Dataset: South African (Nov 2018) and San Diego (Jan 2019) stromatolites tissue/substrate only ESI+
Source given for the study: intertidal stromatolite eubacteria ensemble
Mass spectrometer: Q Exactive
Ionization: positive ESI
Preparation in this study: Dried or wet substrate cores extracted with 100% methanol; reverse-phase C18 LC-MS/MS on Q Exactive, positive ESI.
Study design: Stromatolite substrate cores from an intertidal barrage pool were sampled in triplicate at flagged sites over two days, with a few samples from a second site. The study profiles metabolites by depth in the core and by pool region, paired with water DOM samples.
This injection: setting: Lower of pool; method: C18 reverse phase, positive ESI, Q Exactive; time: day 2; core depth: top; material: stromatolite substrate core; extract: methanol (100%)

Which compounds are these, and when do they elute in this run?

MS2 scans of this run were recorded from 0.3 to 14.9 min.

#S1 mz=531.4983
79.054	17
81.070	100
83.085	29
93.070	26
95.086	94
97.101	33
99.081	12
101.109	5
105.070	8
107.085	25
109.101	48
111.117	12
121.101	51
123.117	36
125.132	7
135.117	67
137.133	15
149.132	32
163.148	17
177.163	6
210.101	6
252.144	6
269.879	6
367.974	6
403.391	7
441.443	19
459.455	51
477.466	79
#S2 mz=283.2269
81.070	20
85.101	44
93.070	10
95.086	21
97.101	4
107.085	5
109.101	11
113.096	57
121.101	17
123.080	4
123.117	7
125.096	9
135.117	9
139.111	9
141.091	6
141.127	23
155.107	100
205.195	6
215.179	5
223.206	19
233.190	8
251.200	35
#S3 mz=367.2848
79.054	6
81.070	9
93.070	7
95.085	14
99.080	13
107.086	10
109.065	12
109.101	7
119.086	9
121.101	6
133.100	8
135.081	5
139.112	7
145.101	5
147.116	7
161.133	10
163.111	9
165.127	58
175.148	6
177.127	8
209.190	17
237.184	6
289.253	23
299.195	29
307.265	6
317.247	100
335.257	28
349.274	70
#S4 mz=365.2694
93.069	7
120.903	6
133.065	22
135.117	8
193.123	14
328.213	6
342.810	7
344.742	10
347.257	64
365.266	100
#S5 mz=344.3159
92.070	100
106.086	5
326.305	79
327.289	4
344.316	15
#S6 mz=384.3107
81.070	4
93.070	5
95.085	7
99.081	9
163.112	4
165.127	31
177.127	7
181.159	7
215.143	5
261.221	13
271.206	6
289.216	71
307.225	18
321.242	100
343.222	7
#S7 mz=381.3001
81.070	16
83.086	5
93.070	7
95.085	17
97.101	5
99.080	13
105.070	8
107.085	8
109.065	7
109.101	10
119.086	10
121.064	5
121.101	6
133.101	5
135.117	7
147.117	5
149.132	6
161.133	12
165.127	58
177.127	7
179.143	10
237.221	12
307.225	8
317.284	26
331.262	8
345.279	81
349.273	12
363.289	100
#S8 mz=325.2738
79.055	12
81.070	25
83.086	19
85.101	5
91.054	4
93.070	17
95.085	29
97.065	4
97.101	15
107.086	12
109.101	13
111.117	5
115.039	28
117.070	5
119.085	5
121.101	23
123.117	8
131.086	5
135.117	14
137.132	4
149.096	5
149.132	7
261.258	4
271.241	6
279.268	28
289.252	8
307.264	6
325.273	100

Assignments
S1 (531.4983): Ion C32H67O5+, likely [M+H]+ of C32H66O5; structure open. Retention time: 5.7 min.
S2 (283.2269): Peaks explained: 155.107 C9H15O2+, 113.096 C7H13O+, 85.101 C6H13+. Composition C17H31O3+; not identified further. Confidence 1.00. Retention time: 5.9 min.
S3 (367.2848): Composition C22H39O4+; not identified further. Retention time: 6.7 min.
S4 (365.2694): Level 4: C22H36O4 | [M+H]+. Retention time: 6.6 min.
S5 (344.3159): Ion C20H42NO3+, likely [M+H]+ of C20H41NO3; structure open. Confidence 0.98. Retention time: 5.8 min.
S6 (384.3107): Fragments: 321.242 C20H33O3+, 289.216 C19H29O2+, 165.127 C11H17O+. Ion C22H42NO4+, likely [M+NH4]+ of C22H38O4; structure open. Confidence 0.95. Retention time: 5.9 min.
S7 (381.3001): Composition C23H41O4+; not identified further. Confidence 0.99. Retention time: 6.2 min.
S8 (325.2738): Main product ions: 279.268 C19H35O+, 95.085 C7H11+. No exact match. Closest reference: bempedoic acid, CC(C)(CCCCCC(O)CCCCCC(C)(C)C(=O)O)C(=O)O ([M+H-2H2O]+ 309.2424), shifted by +16.0313 (+CH4). Ion formula C20H37O3+. The link is tentative. Retention time: 6.7 min.
